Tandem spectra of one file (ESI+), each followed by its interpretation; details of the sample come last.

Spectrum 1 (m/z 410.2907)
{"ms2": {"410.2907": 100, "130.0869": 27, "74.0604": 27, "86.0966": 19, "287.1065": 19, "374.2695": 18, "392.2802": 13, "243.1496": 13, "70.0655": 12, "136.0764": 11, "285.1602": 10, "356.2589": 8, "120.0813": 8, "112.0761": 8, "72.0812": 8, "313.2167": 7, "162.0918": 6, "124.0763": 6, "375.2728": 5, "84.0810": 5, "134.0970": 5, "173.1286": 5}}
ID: Ion C23H40NO5+, likely [M+H]+ of C23H39NO5; structure open. Class: Steroids and steroid derivatives. Estimated probability 0.92. RT = 2.4 min.
Peak assignments: 70.0655: C4H8N+ | 72.0812: C4H10N+ | 74.0604: C3H8NO+ | 84.0810: C5H10N+ | 86.0966: C5H12N+ | 112.0761: C6H10NO+ | 120.0813: C8H10N+ | 124.0763: C7H10NO+ | 130.0869: C6H12NO2+ | 134.0970: C9H12N+ | 136.0764: C8H10NO+ | 162.0918: C10H12NO+ | 313.2167: C21H29O2+ (loss of C2H11NO3) | 356.2589: C23H34NO2+ (loss of 3 H2O) | 374.2695: C23H36NO3+ (loss of 2 H2O) | 392.2802: C23H38NO4+ (loss of H2O) | 410.2907: C23H40NO5+ precursor

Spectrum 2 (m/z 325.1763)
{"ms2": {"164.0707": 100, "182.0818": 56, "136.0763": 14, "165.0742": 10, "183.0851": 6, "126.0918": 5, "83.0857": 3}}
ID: The ion is C16H25N2O5+. Another ion of the same compound would help confirm this. Estimated probability 0.91. RT = 2.5 min.
Peak assignments: 126.0918: C7H12NO+ | 136.0763: C8H10NO+ | 164.0707: C9H10NO2+ | 182.0818: C9H12NO3+

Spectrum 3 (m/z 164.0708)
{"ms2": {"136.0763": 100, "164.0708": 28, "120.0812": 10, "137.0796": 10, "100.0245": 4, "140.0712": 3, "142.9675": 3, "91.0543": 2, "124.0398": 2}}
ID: The ion is C9H10NO2+. Estimated probability 0.95. RT = 2.7 min.
Peak assignments: 120.0812: C8H10N+ (loss of CO2) | 136.0763: C8H10NO+ (loss of CO) | 164.0708: C9H10NO2+ precursor

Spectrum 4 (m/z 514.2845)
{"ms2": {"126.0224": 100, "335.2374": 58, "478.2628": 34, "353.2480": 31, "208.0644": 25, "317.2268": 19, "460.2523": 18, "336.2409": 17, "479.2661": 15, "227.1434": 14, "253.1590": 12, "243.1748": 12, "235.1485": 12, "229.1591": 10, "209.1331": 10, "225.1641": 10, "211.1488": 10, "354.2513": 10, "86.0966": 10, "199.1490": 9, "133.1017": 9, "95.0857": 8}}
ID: The ion is C26H44NO7S+. Class: Steroids and steroid derivatives. Estimated probability 1.00. RT = 2.8 min.
Peak assignments: 86.0966: C5H12N+ | 95.0857: C7H11+ | 126.0224: C2H8NO3S+ | 133.1017: C10H13+ | 199.1490: C15H19+ | 208.0644: C7H14NO4S+ | 209.1331: C16H17+ | 211.1488: C16H19+ | 225.1641: C17H21+ | 227.1434: C16H19O+ | 229.1591: C16H21O+ | 235.1485: C18H19+ | 243.1748: C17H23O+ | 253.1590: C18H21O+ | 317.2268: C24H29+ | 335.2374: C24H31O+ | 353.2480: C24H33O2+ | 460.2523: C26H38NO4S+ (loss of 3 H2O) | 478.2628: C26H40NO5S+ (loss of 2 H2O)

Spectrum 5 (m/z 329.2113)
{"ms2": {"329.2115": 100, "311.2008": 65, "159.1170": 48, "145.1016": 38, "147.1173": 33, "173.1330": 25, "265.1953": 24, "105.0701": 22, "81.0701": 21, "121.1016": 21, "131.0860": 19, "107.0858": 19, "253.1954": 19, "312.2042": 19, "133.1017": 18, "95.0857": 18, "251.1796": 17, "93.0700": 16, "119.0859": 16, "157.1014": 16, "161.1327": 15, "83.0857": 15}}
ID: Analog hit: Gitoxigenin | CC12CCC(O)CC1CCC1C2CCC2(C)C(C3=CC(=O)OC3)C(O)CC12O | [M+H-H2O]+ | delta -44.0262 | -C2H4O. That gives C21H29O3+. The scaffold is a hypothesis. RT = 2.8 min.
Peak assignments: 81.0701: C6H9+ | 93.0700: C7H9+ | 95.0857: C7H11+ | 105.0701: C8H9+ | 107.0858: C8H11+ | 119.0859: C9H11+ | 121.1016: C9H13+ | 131.0860: C10H11+ | 133.1017: C10H13+ | 145.1016: C11H13+ | 147.1173: C11H15+ | 157.1014: C12H13+ | 159.1170: C12H15+ | 161.1327: C12H17+ | 173.1330: C13H17+ | 265.1953: C20H25+ (loss of CH2O2 + H2O) | 311.2008: C21H27O2+ (loss of H2O) | 329.2115: C21H29O3+ precursor

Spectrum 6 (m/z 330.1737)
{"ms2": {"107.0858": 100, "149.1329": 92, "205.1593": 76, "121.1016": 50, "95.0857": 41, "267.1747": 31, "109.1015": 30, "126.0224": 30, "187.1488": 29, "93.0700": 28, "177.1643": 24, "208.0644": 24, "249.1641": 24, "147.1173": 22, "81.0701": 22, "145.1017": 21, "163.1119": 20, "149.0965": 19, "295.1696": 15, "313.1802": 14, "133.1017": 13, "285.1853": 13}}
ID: Level 4: C16H27NO4S | [M+H]+. RT = 2.9 min.
Peak assignments: 81.0701: C6H9+ | 93.0700: C7H9+ | 95.0857: C7H11+ | 107.0858: C8H11+ | 109.1015: C8H13+ | 121.1016: C9H13+ | 126.0224: C2H8NO3S+ | 133.1017: C10H13+ | 145.1017: C11H13+ | 147.1173: C11H15+ | 149.0965: C10H13O+ | 149.1329: C11H17+ | 163.1119: C11H15O+ | 177.1643: C13H21+ | 187.1488: C14H19+ | 205.1593: C14H21O+ | 208.0644: C7H14NO4S+

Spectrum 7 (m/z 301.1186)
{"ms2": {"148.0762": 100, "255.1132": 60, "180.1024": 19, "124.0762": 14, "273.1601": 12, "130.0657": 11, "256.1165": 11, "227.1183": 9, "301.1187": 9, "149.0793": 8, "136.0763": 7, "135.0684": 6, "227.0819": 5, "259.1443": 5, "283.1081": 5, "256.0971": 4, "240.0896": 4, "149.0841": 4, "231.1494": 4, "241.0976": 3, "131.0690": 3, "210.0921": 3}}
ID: The ion is C16H17N2O4+. Estimated probability 0.94. RT = 2.9 min.
Peak assignments: 124.0762: C7H10NO+ | 130.0657: C9H8N+ | 136.0763: C8H10NO+ | 148.0762: C9H10NO+ | 180.1024: C10H14NO2+ | 227.0819: C13H11N2O2+ (loss of C3H6O2) | 227.1183: C14H15N2O+ (loss of C2H2O3) | 255.1132: C15H15N2O2+ (loss of CH2O2) | 256.0971: C15H14NO3+ (loss of CH3NO) | 283.1081: C16H15N2O3+ (loss of H2O) | 301.1187: C16H17N2O4+ precursor

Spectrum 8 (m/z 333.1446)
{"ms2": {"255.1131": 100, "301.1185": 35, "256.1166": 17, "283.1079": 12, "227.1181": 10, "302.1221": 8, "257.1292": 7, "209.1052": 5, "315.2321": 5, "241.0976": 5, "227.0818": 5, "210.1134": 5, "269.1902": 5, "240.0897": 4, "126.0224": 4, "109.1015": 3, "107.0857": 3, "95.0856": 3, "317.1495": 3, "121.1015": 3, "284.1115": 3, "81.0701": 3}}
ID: Ion C17H21N2O5+, likely [M+H]+ of C17H20N2O5; structure open. Estimated probability 0.93. RT = 2.9 min.
Peak assignments: 210.1134: C11H16NO3+ | 227.0818: C13H11N2O2+ | 227.1181: C14H15N2O+ | 241.0976: C14H13N2O2+ (loss of C3H8O3) | 255.1131: C15H15N2O2+ (loss of C2H6O3) | 257.1292: C15H17N2O2+ (loss of C2H4O3) | 283.1079: C16H15N2O3+ (loss of CH6O2) | 301.1185: C16H17N2O4+ (loss of CH4O)

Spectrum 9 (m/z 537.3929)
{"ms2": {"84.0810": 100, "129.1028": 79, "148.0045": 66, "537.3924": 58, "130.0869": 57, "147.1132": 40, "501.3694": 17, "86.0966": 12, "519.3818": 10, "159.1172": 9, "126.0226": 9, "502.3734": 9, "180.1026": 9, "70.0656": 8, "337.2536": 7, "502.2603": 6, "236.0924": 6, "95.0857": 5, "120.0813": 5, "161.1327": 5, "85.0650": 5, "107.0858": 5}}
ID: Ion C30H53N2O6+, likely [M+H]+ of C30H52N2O6; structure open. Class: Steroids and steroid derivatives. Estimated probability 0.98. RT = 3.0 min.
Candidates for C30H52N2O6 [M+H]+, with the chance of each: Lys-bMCA, CC(CCC(=O)NC(CCCCN)C(=O)O)C1CCC2C3C(O)C(O)C4CC(O)CCC4(C)C3CCC12C (in silico): 7% | Lys-CA, CC(CCC(=O)NC(CCCCN)C(=O)O)C1CCC2C3C(O)CC4CC(O)CCC4(C)C3CC(O)C12C: 5% | none of these: 88%
Peak assignments: 70.0656: C4H8N+ | 84.0810: C5H10N+ | 85.0650: C5H9O+ | 86.0966: C5H12N+ | 95.0857: C7H11+ | 107.0858: C8H11+ | 120.0813: C8H10N+ | 129.1028: C6H13N2O+ | 130.0869: C6H12NO2+ | 147.1132: C6H15N2O2+ | 159.1172: C12H15+ | 161.1327: C12H17+ | 180.1026: C10H14NO2+ | 236.0924: C12H14NO4+ | 501.3694: C30H49N2O4+ (loss of 2 H2O) | 519.3818: C30H51N2O5+ (loss of H2O) | 537.3924: C30H53N2O6+ precursor

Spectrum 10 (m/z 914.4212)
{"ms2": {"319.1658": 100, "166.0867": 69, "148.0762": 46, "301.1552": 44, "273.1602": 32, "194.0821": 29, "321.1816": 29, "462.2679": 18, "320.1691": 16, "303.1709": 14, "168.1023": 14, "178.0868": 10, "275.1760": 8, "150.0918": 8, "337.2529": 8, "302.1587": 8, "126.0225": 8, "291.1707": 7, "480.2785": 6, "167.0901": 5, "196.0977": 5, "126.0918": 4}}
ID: No annotation. RT = 3.0 min

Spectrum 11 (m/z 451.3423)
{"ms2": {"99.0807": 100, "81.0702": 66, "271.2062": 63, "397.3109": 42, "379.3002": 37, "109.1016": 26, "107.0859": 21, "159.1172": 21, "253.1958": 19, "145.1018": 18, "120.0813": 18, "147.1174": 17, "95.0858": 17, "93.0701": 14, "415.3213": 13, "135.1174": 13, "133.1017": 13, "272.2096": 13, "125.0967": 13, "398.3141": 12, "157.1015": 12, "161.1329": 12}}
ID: Level 4: C27H47O5+. RT = 3.2 min.
Peak assignments: 81.0702: C6H9+ | 93.0701: C7H9+ | 95.0858: C7H11+ | 99.0807: C6H11O+ | 107.0859: C8H11+ | 109.1016: C8H13+ | 125.0967: C8H13O+ | 133.1017: C10H13+ | 135.1174: C10H15+ | 145.1018: C11H13+ | 147.1174: C11H15+ | 157.1015: C12H13+ | 159.1172: C12H15+ | 161.1329: C12H17+ | 379.3002: C27H39O+ (loss of H8O4) | 397.3109: C27H41O2+ (loss of 3 H2O) | 415.3213: C27H43O3+ (loss of 2 H2O)

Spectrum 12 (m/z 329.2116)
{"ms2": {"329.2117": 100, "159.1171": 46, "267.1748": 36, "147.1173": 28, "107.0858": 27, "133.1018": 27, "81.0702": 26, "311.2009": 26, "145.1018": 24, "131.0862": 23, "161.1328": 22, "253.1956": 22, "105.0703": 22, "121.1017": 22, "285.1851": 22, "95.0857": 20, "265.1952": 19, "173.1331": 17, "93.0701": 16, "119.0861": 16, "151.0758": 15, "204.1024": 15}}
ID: The ion is C21H29O3+. Estimated probability 1.00. RT = 3.3 min.
Peak assignments: 81.0702: C6H9+ | 93.0701: C7H9+ | 95.0857: C7H11+ | 105.0703: C8H9+ | 107.0858: C8H11+ | 119.0861: C9H11+ | 121.1017: C9H13+ | 131.0862: C10H11+ | 133.1018: C10H13+ | 145.1018: C11H13+ | 147.1173: C11H15+ | 151.0758: C9H11O2+ | 159.1171: C12H15+ | 161.1328: C12H17+ | 173.1331: C13H17+ | 253.1956: C19H25+ (loss of C2H4O3) | 265.1952: C20H25+ (loss of CH2O2 + H2O) | 267.1748: C19H23O+ (loss of C2H6O2) | 285.1851: C19H25O2+ (loss of C2H4O) | 311.2009: C21H27O2+ (loss of H2O) | 329.2117: C21H29O3+ precursor

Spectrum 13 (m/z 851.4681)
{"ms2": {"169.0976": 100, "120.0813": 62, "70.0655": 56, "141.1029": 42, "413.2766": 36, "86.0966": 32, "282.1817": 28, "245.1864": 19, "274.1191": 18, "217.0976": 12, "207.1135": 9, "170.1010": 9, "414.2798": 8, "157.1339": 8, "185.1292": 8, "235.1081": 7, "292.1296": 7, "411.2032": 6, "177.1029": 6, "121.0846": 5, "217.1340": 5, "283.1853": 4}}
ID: The ion is C43H63N8O10+. Estimated probability 0.90. RT = 3.4 min.
Peak assignments: 70.0655: C4H8N+ | 86.0966: C5H12N+ | 120.0813: C8H10N+ | 141.1029: C7H13N2O+ | 157.1339: C8H17N2O+ | 169.0976: C8H13N2O2+ | 177.1029: C10H13N2O+ | 185.1292: C9H17N2O2+ | 207.1135: C11H15N2O2+ | 217.0976: C12H13N2O2+ | 217.1340: C13H17N2O+ | 235.1081: C12H15N2O3+ | 245.1864: C12H25N2O3+ | 274.1191: C14H16N3O3+ | 282.1817: C14H24N3O3+ | 292.1296: C14H18N3O4+

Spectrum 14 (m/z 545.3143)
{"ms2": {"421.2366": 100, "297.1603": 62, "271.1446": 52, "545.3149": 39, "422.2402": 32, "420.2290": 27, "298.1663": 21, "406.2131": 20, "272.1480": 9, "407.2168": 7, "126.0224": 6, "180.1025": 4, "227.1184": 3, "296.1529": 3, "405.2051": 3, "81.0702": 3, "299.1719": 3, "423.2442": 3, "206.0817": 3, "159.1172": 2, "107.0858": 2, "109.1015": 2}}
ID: Unknown. RT = 3.4 min

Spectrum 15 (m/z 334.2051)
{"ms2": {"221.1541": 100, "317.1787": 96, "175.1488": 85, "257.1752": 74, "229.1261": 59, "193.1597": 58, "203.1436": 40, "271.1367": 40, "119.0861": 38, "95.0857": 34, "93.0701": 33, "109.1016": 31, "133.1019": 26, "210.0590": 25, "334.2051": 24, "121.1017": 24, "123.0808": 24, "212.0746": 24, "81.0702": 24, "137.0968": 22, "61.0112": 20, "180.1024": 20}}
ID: The ion is C16H32NO4S+. Estimated probability 0.97. RT = 3.4 min.
Peak assignments: 61.0112: C2H5S+ | 81.0702: C6H9+ | 93.0701: C7H9+ | 95.0857: C7H11+ | 109.1016: C8H13+ | 119.0861: C9H11+ | 121.1017: C9H13+ | 123.0808: C8H11O+ | 133.1019: C10H13+ | 137.0968: C9H13O+ | 175.1488: C13H19+ | 180.1024: C10H14NO2+ | 193.1597: C13H21O+ | 203.1436: C14H19O+ | 221.1541: C14H21O2+ | 229.1261: C12H21O2S+ | 257.1752: C14H25O4+ (loss of C2H7NS) | 271.1367: C14H23O3S+ (loss of C2H9NO) | 317.1787: C16H29O4S+ (loss of NH3) | 334.2051: C16H32NO4S+ precursor

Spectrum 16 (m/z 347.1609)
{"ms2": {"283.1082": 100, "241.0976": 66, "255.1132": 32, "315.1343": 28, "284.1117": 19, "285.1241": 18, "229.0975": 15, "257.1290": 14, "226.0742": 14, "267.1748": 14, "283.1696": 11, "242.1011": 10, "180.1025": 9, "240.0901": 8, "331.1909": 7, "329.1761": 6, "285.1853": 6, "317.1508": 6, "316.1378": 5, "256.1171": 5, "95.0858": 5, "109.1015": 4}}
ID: Ion C18H23N2O5+, likely [M+H]+ of C18H22N2O5; structure open. Estimated probability 0.93. RT = 3.4 min.
Peak assignments: 95.0858: C7H11+ | 180.1025: C10H14NO2+ | 226.0742: C13H10N2O2+• | 229.0975: C13H13N2O2+ | 241.0976: C14H13N2O2+ | 255.1132: C15H15N2O2+ (loss of C3H8O3) | 257.1290: C15H17N2O2+ (loss of C3H6O3) | 283.1082: C16H15N2O3+ (loss of C2H8O2) | 285.1241: C16H17N2O3+ (loss of C2H6O2) | 315.1343: C17H19N2O4+ (loss of CH4O) | 317.1508: C17H21N2O4+ (loss of CH2O)

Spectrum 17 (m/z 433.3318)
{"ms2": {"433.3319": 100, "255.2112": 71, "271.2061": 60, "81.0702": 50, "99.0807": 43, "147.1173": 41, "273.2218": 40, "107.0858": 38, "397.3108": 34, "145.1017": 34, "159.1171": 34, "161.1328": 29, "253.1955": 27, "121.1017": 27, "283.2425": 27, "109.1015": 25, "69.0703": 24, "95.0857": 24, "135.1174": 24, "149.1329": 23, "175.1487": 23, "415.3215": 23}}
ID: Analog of 24-oxocholesterol (LMST01010133) (CC(C)C(=O)CCC(C)C1CCC2C3CC=C4CC(O)CCC4(C)C3CCC12C); mass difference +31.9898, +O2. That gives C27H44O4 ([M+H]+). The formula is firmer than the structure. RT = 3.5 min.
Peak assignments: 69.0703: C5H9+ | 81.0702: C6H9+ | 95.0857: C7H11+ | 107.0858: C8H11+ | 109.1015: C8H13+ | 121.1017: C9H13+ | 135.1174: C10H15+ | 145.1017: C11H13+ | 147.1173: C11H15+ | 149.1329: C11H17+ | 159.1171: C12H15+ | 161.1328: C12H17+ | 175.1487: C13H19+ | 255.2112: C19H27+ | 271.2061: C19H27O+ | 273.2218: C19H29O+ | 283.2425: C21H31+ | 397.3108: C27H41O2+ (loss of 2 H2O) | 415.3215: C27H43O3+ (loss of H2O) | 433.3319: C27H45O4+ precursor

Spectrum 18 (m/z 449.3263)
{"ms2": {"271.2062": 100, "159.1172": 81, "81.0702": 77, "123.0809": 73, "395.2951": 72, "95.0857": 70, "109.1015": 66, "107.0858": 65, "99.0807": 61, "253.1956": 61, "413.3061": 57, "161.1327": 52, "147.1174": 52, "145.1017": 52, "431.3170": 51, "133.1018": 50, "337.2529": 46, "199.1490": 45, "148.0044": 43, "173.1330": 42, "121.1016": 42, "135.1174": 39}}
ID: Level 3: related to the [M+H]+ ion of 3a,7k-chenodeoxy-cholic-acid, CC(CCC(=O)O)C1CCC2C3C(=O)CC4CC(O)CCC4(C)C3CCC12C, with +C3H6O (+58.0419 Da). Ion C27H45O5+, neutral C27H44O5. The formula is firmer than the structure. RT = 3.5 min.
Peak assignments: 81.0702: C6H9+ | 95.0857: C7H11+ | 107.0858: C8H11+ | 109.1015: C8H13+ | 121.1016: C9H13+ | 123.0809: C8H11O+ | 133.1018: C10H13+ | 135.1174: C10H15+ | 145.1017: C11H13+ | 147.1174: C11H15+ | 159.1172: C12H15+ | 161.1327: C12H17+ | 173.1330: C13H17+ | 199.1490: C15H19+ | 271.2062: C19H27O+ | 337.2529: C24H33O+ | 395.2951: C27H39O2+ (loss of 3 H2O) | 413.3061: C27H41O3+ (loss of 2 H2O) | 431.3170: C27H43O4+ (loss of H2O)

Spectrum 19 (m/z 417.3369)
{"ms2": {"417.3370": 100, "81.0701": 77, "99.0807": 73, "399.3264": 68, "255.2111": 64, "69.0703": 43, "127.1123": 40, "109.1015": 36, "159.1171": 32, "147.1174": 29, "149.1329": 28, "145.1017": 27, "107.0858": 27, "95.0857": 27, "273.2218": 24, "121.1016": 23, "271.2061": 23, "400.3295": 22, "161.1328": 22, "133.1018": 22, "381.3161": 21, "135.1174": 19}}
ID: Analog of 24-oxocholesterol (LMST01010133) (CC(C)C(=O)CCC(C)C1CCC2C3CC=C4CC(O)CCC4(C)C3CCC12C); mass difference +15.9949, +O. Ion C27H45O3+, neutral C27H44O3. The link is tentative. RT = 3.5 min.
Peak assignments: 69.0703: C5H9+ | 81.0701: C6H9+ | 95.0857: C7H11+ | 107.0858: C8H11+ | 109.1015: C8H13+ | 121.1016: C9H13+ | 127.1123: C8H15O+ | 133.1018: C10H13+ | 135.1174: C10H15+ | 145.1017: C11H13+ | 147.1174: C11H15+ | 149.1329: C11H17+ | 159.1171: C12H15+ | 161.1328: C12H17+ | 255.2111: C19H27+ | 271.2061: C19H27O+ | 273.2218: C19H29O+ | 381.3161: C27H41O+ (loss of 2 H2O) | 399.3264: C27H43O2+ (loss of H2O) | 417.3370: C27H45O3+ precursor

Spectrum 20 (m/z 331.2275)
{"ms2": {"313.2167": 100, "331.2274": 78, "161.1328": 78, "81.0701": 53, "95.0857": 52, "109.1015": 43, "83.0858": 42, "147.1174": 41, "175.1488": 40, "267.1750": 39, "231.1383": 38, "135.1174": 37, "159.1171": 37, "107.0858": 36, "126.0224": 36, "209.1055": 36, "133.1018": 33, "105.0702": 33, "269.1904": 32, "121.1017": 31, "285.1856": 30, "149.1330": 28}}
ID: The ion is C21H31O3+. Estimated probability 0.99. RT = 3.5 min.
Peak assignments: 81.0701: C6H9+ | 83.0858: C6H11+ | 95.0857: C7H11+ | 105.0702: C8H9+ | 107.0858: C8H11+ | 109.1015: C8H13+ | 121.1017: C9H13+ | 133.1018: C10H13+ | 135.1174: C10H15+ | 147.1174: C11H15+ | 149.1330: C11H17+ | 159.1171: C12H15+ | 161.1328: C12H17+ | 175.1488: C13H19+ | 231.1383: C15H19O2+ | 267.1750: C19H23O+ (loss of C2H8O2) | 269.1904: C19H25O+ (loss of C2H6O2) | 285.1856: C19H25O2+ (loss of C2H6O) | 313.2167: C21H29O2+ (loss of H2O) | 331.2274: C21H31O3+ precursor

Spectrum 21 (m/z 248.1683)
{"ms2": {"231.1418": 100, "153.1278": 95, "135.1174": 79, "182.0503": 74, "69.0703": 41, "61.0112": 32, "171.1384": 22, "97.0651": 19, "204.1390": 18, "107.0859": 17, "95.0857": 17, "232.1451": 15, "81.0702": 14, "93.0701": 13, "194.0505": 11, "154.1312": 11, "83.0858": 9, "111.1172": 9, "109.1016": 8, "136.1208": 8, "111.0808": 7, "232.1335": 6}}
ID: The ion is C12H26NO2S+. Estimated probability 0.98. RT = 3.5 min.
Peak assignments: 61.0112: C2H5S+ | 69.0703: C5H9+ | 81.0702: C6H9+ | 83.0858: C6H11+ | 93.0701: C7H9+ | 95.0857: C7H11+ | 97.0651: C6H9O+ | 107.0859: C8H11+ | 109.1016: C8H13+ | 111.0808: C7H11O+ | 111.1172: C8H15+ | 135.1174: C10H15+ | 153.1278: C10H17O+ (loss of C2H9NOS) | 171.1384: C10H19O2+ (loss of C2H7NS) | 231.1418: C12H23O2S+ (loss of NH3)

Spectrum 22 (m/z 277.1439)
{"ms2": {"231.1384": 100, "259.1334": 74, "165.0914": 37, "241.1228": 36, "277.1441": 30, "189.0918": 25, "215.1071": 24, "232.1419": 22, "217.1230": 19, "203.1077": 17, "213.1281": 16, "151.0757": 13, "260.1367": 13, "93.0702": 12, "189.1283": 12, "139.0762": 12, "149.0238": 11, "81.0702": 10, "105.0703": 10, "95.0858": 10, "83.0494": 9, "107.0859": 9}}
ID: The ion is C16H21O4+. Estimated probability 0.99. RT = 3.6 min.
Candidates, with the chance of each: CC1=C(C)C(=O)C(CCC2(C)CCC(=O)O2)=C(C)C1=O as [M+H]+: 17% | Tocopheronic acid, CC1=C(C)C(=O)C(CCC(C)(O)CCC(=O)O)=C(C)C1=O as [M+H-H2O]+: 11% | CC(=CCC1=C(C)C(=O)C(C)=C(C)C1=O)CCC(=O)O as [M+H]+: 9% | none of these: 63%
Peak assignments: 81.0702: C6H9+ | 83.0494: C5H7O+ | 93.0702: C7H9+ | 95.0858: C7H11+ | 105.0703: C8H9+ | 107.0859: C8H11+ | 139.0762: C8H11O2+ | 149.0238: C8H5O3+ | 151.0757: C9H11O2+ | 165.0914: C10H13O2+ | 189.0918: C12H13O2+ (loss of C4H8O2) | 189.1283: C13H17O+ (loss of C3H4O3) | 203.1077: C13H15O2+ (loss of C3H6O2) | 213.1281: C15H17O+ (loss of CH2O2 + H2O) | 215.1071: C14H15O2+ (loss of C2H6O2) | 217.1230: C14H17O2+ (loss of C2H4O2) | 231.1384: C15H19O2+ (loss of CH2O2) | 241.1228: C16H17O2+ (loss of 2 H2O) | 259.1334: C16H19O3+ (loss of H2O) | 277.1441: C16H21O4+ precursor

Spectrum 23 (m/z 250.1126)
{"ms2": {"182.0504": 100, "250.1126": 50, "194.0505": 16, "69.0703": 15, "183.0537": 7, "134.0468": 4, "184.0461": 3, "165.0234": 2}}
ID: The ion is C11H16N5S+. Class: Imidazopyrimidines. Estimated probability 0.96. RT = 3.6 min.
Peak assignments: 69.0703: C5H9+ | 182.0504: C6H8N5S+ (loss of C5H8) | 194.0505: C7H8N5S+ (loss of C4H8) | 250.1126: C11H16N5S+ precursor

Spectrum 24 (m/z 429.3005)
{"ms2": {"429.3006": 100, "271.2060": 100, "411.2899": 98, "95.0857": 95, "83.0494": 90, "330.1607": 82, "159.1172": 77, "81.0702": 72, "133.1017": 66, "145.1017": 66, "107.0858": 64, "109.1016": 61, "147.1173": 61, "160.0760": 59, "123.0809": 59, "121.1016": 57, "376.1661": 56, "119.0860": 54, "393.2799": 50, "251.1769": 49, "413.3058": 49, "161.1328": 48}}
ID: The ion is C27H41O4+. May be an in-source fragment. Estimated probability 0.99. RT = 3.6 min.
Peak assignments: 81.0702: C6H9+ | 83.0494: C5H7O+ | 95.0857: C7H11+ | 107.0858: C8H11+ | 109.1016: C8H13+ | 119.0860: C9H11+ | 121.1016: C9H13+ | 123.0809: C8H11O+ | 133.1017: C10H13+ | 145.1017: C11H13+ | 147.1173: C11H15+ | 159.1172: C12H15+ | 161.1328: C12H17+ | 271.2060: C19H27O+ | 393.2799: C27H37O2+ (loss of 2 H2O) | 411.2899: C27H39O3+ (loss of H2O) | 429.3006: C27H41O4+ precursor

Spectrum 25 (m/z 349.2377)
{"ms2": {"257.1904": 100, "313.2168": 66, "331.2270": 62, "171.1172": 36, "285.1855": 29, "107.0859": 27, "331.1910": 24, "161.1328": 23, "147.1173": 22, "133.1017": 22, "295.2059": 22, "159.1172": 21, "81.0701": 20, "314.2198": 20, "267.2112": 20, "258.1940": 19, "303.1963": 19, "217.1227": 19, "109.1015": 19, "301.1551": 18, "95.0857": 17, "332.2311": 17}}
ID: The ion is C21H33O4+. Estimated probability 1.00. RT = 3.6 min.
Peak assignments: 81.0701: C6H9+ | 95.0857: C7H11+ | 107.0859: C8H11+ | 109.1015: C8H13+ | 133.1017: C10H13+ | 147.1173: C11H15+ | 159.1172: C12H15+ | 161.1328: C12H17+ | 171.1172: C13H15+ | 217.1227: C14H17O2+ | 257.1904: C18H25O+ (loss of C3H8O3) | 267.2112: C20H27+ (loss of CH6O4) | 285.1855: C19H25O2+ (loss of C2H8O2) | 295.2059: C21H27O+ (loss of 3 H2O) | 303.1963: C19H27O3+ (loss of C2H6O) | 313.2168: C21H29O2+ (loss of 2 H2O) | 331.2270: C21H31O3+ (loss of H2O)

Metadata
Organism or sample type: Mus musculus
MS platform: Q-Exactive
Study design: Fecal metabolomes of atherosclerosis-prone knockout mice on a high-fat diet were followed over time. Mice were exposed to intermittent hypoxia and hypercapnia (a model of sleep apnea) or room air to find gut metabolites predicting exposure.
Run details: material: feces
Title: assorted dataset
Accession: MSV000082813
